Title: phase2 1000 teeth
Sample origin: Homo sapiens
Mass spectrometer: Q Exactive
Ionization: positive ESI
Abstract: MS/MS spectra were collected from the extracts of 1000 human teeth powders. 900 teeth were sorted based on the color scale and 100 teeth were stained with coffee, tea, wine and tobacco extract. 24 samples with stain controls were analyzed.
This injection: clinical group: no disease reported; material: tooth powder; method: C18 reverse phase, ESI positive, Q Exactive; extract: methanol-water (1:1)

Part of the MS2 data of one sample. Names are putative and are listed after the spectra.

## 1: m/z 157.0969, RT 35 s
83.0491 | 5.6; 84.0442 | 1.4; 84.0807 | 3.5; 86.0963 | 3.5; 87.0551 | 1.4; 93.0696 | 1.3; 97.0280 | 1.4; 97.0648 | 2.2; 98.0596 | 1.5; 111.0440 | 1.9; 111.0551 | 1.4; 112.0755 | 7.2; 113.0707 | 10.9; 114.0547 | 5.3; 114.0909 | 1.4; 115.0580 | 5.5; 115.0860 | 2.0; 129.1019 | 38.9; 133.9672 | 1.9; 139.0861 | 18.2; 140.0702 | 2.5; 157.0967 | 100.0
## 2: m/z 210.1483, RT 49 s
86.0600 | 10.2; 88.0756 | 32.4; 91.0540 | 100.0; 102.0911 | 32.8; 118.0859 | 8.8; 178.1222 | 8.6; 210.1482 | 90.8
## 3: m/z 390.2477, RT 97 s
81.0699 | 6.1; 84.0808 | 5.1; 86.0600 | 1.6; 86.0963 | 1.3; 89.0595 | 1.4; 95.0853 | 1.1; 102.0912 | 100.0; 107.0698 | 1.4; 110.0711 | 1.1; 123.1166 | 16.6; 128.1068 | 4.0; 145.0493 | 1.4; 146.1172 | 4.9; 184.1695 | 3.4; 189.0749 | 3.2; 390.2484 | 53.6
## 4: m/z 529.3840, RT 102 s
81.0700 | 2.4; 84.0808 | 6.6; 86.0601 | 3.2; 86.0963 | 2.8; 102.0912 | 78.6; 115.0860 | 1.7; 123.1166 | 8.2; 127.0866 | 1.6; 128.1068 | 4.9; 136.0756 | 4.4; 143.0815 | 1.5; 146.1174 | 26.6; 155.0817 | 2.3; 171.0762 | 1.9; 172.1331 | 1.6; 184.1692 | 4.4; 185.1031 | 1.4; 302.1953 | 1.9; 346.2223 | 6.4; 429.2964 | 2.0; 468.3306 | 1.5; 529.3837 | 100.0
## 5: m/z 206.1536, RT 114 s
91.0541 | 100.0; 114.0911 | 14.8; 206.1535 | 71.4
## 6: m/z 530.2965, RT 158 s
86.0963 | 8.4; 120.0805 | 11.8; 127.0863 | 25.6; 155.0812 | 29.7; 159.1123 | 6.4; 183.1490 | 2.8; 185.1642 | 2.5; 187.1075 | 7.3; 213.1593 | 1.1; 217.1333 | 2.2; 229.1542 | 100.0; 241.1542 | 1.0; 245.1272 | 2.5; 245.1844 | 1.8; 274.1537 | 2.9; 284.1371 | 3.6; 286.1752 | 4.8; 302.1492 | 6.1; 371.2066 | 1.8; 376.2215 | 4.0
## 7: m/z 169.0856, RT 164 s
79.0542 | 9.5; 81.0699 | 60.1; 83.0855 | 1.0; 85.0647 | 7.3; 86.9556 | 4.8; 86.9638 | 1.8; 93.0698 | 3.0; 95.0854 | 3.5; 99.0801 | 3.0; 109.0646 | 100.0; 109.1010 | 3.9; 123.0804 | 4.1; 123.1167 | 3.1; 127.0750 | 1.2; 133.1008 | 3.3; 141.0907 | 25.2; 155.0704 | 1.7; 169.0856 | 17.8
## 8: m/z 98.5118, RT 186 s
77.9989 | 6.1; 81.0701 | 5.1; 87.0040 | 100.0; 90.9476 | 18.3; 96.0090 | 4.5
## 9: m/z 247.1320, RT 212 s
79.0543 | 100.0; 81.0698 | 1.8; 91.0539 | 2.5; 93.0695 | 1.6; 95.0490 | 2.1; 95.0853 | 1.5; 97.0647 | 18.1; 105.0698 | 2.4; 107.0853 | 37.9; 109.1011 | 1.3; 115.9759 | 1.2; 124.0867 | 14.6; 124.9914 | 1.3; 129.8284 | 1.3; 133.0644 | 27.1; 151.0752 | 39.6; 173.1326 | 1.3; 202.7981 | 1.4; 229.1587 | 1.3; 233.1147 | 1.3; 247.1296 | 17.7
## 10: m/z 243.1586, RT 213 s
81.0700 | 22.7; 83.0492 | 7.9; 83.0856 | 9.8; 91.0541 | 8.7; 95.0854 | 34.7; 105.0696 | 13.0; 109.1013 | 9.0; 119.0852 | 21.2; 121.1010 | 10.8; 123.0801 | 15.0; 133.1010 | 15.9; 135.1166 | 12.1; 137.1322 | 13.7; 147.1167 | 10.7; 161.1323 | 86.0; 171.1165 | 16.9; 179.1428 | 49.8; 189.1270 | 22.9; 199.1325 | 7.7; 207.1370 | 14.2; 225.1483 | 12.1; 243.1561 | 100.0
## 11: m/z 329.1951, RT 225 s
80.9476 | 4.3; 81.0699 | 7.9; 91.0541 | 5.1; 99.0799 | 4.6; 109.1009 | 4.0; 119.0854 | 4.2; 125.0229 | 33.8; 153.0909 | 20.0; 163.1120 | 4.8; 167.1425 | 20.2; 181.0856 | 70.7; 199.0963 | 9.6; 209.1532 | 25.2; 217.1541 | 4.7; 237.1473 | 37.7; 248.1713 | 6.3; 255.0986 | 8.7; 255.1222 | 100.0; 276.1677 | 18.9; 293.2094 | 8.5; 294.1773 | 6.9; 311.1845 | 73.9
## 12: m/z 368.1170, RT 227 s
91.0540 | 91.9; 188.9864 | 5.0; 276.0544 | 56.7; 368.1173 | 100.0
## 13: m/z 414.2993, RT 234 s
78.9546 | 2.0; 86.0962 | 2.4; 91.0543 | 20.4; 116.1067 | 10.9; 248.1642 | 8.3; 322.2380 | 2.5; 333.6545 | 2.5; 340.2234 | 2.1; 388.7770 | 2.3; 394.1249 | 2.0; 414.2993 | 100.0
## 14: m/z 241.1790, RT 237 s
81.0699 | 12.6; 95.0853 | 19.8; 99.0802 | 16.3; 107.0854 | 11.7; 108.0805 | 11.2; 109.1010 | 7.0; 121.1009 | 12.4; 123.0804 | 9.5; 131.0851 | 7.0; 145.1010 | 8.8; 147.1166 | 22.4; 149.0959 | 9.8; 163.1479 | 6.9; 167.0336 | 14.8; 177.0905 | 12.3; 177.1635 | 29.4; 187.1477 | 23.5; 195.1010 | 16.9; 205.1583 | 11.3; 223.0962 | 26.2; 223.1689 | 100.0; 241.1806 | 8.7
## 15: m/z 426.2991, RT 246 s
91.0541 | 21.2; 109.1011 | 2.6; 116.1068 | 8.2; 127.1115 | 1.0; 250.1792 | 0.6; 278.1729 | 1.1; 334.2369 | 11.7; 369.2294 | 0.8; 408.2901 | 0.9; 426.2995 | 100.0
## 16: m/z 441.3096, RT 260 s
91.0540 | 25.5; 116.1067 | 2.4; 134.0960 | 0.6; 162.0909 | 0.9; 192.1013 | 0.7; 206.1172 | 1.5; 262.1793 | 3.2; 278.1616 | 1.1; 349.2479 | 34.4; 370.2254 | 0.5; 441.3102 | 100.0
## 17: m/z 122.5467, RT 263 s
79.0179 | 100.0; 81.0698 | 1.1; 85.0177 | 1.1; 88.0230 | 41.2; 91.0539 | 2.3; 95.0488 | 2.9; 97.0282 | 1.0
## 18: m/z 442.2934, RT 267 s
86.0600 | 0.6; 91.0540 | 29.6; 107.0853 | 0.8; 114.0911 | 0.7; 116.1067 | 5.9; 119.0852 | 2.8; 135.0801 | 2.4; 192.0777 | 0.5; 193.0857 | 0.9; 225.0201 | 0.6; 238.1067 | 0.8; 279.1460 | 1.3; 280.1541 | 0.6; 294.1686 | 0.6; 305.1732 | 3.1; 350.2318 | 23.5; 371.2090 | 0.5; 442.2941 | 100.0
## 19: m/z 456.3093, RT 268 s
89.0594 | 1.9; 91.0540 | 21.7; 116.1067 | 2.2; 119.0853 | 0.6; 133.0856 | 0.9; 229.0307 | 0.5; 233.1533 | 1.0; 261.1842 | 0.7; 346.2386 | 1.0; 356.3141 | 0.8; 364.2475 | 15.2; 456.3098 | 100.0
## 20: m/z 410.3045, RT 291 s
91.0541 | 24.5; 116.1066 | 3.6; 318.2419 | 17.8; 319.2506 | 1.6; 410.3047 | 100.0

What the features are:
1 (157.0969): Composition C7H13N2O2+; not identified further.
Fragment ions: 157.0967 C7H13N2O2+ (precursor); 140.0702 C7H10NO2+ loss of NH3; 139.0861 C7H11N2O+ loss of H2O; 129.1019 C6H13N2O+ loss of CO; 115.0860 C5H11N2O+ loss of C2H2O; 114.0547 C5H8NO2+ loss of C2H5N; 113.0707 C5H9N2O+ loss of C2H4O; 112.0755 C6H10NO+ loss of CH3NO; 111.0440 C6H7O2+ loss of CH6N2; 97.0648 C6H9O+ loss of CH4N2O; 86.0963 C5H12N+ loss of C2HNO2; 84.0807 C5H10N+ loss of C2H3NO2; 83.0491 C5H7O+ loss of C2H6N2O
2 (210.1483): Composition C12H20NO2+; not identified further. Class: Benzene and substituted derivatives.
Fragment ions: 210.1482 C12H20NO2+ (precursor); 178.1222 C11H16NO+ loss of CH4O; 118.0859 C5H12NO2+ loss of C7H8; 102.0911 C5H12NO+; 91.0540 C7H7+; 88.0756 C4H10NO+; 86.0600 C4H8NO+
Structure candidates, most likely first: 0.34 2-methoxy-N-(2-phenylmethoxyethyl)ethanamine, COCCNCCOCc1ccccc1 as [M+H]+; 0.06 benzyl-bis(2-hydroxyethyl)-methylazanium, C[N+](CCO)(CCO)Cc1ccccc1 as [M]+; 0.06 2-[benzyl(2-methoxyethyl)amino]ethanol, COCCN(CCO)Cc1ccccc1 as [M+H]+; 0.54 something else
3 (390.2477): Ion formula probably C19H36NO7+.
Fragment ions: 390.2484 C19H36NO7+ (precursor); 146.1172 C7H16NO2+; 128.1068 C7H14NO+; 123.1166 C9H15+; 102.0912 C5H12NO+; 84.0808 C5H10N+; 81.0699 C6H9+
4 (529.3840): C28H53N2O7+; most likely C28H52N2O7 as [M+H]+. No structure assigned.
Fragment ions: 529.3837 C28H53N2O7+ (precursor); 346.2223 C17H32NO6+; 184.1692 C11H22NO+; 146.1174 C7H16NO2+; 136.0756 C8H10NO+; 128.1068 C7H14NO+; 123.1166 C9H15+; 102.0912 C5H12NO+; 86.0601 C4H8NO+; 84.0808 C5H10N+
5 (206.1536): C13H20NO+; most likely C13H19NO as [M+H]+. No structure assigned.
Fragment ions: 206.1535 C13H20NO+ (precursor); 114.0911 C6H12NO+ loss of C7H8; 91.0541 C7H7+
6 (530.2965): C27H40N5O6+; most likely C27H39N5O6 as [M+H]+. No structure assigned. Class: Polypeptides.
Fragment ions: 302.1492 C16H20N3O3+; 286.1752 C13H24N3O4+; 229.1542 C11H21N2O3+; 187.1075 C8H15N2O3+; 159.1123 C7H15N2O2+; 155.0812 C7H11N2O2+; 127.0863 C6H11N2O+; 120.0805 C8H10N+; 86.0963 C5H12N+
Structure candidates for C27H39N5O6 [M+H]+, most likely first: 0.49 CCC(C)C(NC(=O)C1CCCN1C(=O)C(Cc1ccccc1)NC(=O)C1CCCN1C(=O)CN)C(=O)O; 0.21 CC(C)CC(NC(=O)C1CCCN1C(=O)C(Cc1ccccc1)NC(=O)C1CCCN1C(=O)CN)C(=O)O; 0.30 something else
7 (169.0856): Composition C9H13O3+; not identified further.
Fragment ions: 169.0856 C9H13O3+ (precursor); 141.0907 C8H13O2+ loss of CO; 123.0804 C8H11O+ loss of CH2O2; 109.0646 C7H9O+ loss of C2H4O2; 85.0647 C5H9O+ loss of C4H4O2; 81.0699 C6H9+ loss of C3H4O3; 79.0542 C6H7+ loss of C3H6O3
8 (98.5118): No confident match or formula.
9 (247.1320): C15H19O3+; most likely C15H18O3 as [M+H]+. No structure assigned. Class: Benzene and substituted derivatives.
Fragment ions: 247.1296 C15H19O3+ (precursor); 151.0752 C9H11O2+ loss of C6H8O; 133.0644 C9H9O+; 107.0853 C8H11+; 97.0647 C6H9O+; 79.0543 C6H7+
10 (243.1586): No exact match. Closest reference: Dodecanedioic acid, O=C(O)CCCCCCCCCCC(=O)O ([M+H]+ 231.1591), shifted by +12.0000 (+C). Likely C13H22O4, observed as [M+H]+. The link is tentative.
Fragment ions: 243.1561 C13H23O4+ (precursor); 225.1483 C13H21O3+ loss of H2O; 207.1370 C13H19O2+ loss of 2 H2O; 189.1270 C13H17O+ loss of 3 H2O; 179.1428 C12H19O+ loss of CH2O2 + H2O; 171.1165 C13H15+ loss of H8O4; 161.1323 C12H17+ loss of CH6O4; 147.1167 C11H15+ loss of C2H8O4; 137.1322 C10H17+; 135.1166 C10H15+; 133.1010 C10H13+; 123.0801 C8H11O+; 121.1010 C9H13+; 119.0852 C9H11+; 109.1013 C8H13+; 105.0696 C8H9+; 95.0854 C7H11+; 91.0541 C7H7+; 83.0856 C6H11+; 83.0492 C5H7O+; 81.0700 C6H9+
11 (329.1951): Composition C17H29O6+; not identified further.
Fragment ions: 311.1845 C17H27O5+ loss of H2O; 255.1222 C13H19O5+ loss of C4H10O; 237.1473 C14H21O3+ loss of C3H8O3; 209.1532 C13H21O2+; 199.0963 C10H15O4+; 181.0856 C10H13O3+; 167.1425 C11H19O+; 163.1120 C11H15O+; 153.0909 C9H13O2+; 125.0229 C6H5O3+; 119.0854 C9H11+; 99.0799 C6H11O+; 91.0541 C7H7+; 81.0699 C6H9+
12 (368.1170): C19H24Cl2NO2+; most likely C19H24Cl2NO2 as [M]+. No structure assigned. Class: Benzene and substituted derivatives.
Fragment ions: 368.1173 C19H24Cl2NO2+ (precursor); 276.0544 C12H16Cl2NO2+ loss of C7H8; 188.9864 C8H7Cl2O+; 91.0540 C7H7+
Structure candidates for C19H24Cl2NO2 [M]+, most likely first: 0.22 C[N+](C)(CCOCCOc1ccc(Cl)cc1Cl)Cc1ccccc1 (in silico); 0.78 something else
13 (414.2993): Composition C26H40NO3+; not identified further.
Fragment ions: 414.2993 C26H40NO3+ (precursor); 322.2380 C19H32NO3+ loss of C7H8; 248.1642 C15H22NO2+; 116.1067 C6H14NO+; 91.0543 C7H7+; 86.0962 C5H12N+
14 (241.1790): C14H25O3+; most likely C14H24O3 as [M+H]+. No structure assigned.
Fragment ions: 241.1806 C14H25O3+ (precursor); 223.1689 C14H23O2+ loss of H2O; 205.1583 C14H21O+ loss of 2 H2O; 187.1477 C14H19+ loss of 3 H2O; 177.1635 C13H21+ loss of CH2O2 + H2O; 163.1479 C12H19+ loss of C2H6O3; 147.1166 C11H15+ loss of C3H10O3; 145.1010 C11H13+ loss of C3H12O3; 131.0851 C10H11+; 123.0804 C8H11O+; 121.1009 C9H13+; 109.1010 C8H13+; 107.0854 C8H11+; 99.0802 C6H11O+; 95.0853 C7H11+; 81.0699 C6H9+
15 (426.2991): C27H40NO3+; most likely C27H40NO3 as [M]+. No structure assigned. Class: Benzene and substituted derivatives.
Fragment ions: 426.2995 C27H40NO3+ (precursor); 408.2901 C27H38NO2+ loss of H2O; 334.2369 C20H32NO3+ loss of C7H8; 127.1115 C8H15O+; 116.1068 C6H14NO+; 109.1011 C8H13+; 91.0541 C7H7+
16 (441.3096): Composition C27H41N2O3+; not identified further.
Fragment ions: 441.3102 C27H41N2O3+ (precursor); 349.2479 C20H33N2O3+ loss of C7H8; 262.1793 C16H24NO2+; 206.1172 C12H16NO2+; 116.1067 C6H14NO+; 91.0540 C7H7+
17 (122.5467): Not annotated.
18 (442.2934): Ion formula probably C27H40NO4+.
Fragment ions: 442.2941 C27H40NO4+ (precursor); 350.2318 C20H32NO4+ loss of C7H8; 305.1732 C18H25O4+; 135.0801 C9H11O+; 119.0852 C9H11+; 116.1067 C6H14NO+; 91.0540 C7H7+
19 (456.3093): Composition C28H42NO4+; not identified further.
Fragment ions: 456.3098 C28H42NO4+ (precursor); 364.2475 C21H34NO4+ loss of C7H8; 233.1533 C15H21O2+; 116.1067 C6H14NO+; 91.0540 C7H7+
20 (410.3045): Composition C27H40NO2+; not identified further.
Fragment ions: 410.3047 C27H40NO2+ (precursor); 318.2419 C20H32NO2+ loss of C7H8; 116.1066 C6H14NO+; 91.0541 C7H7+
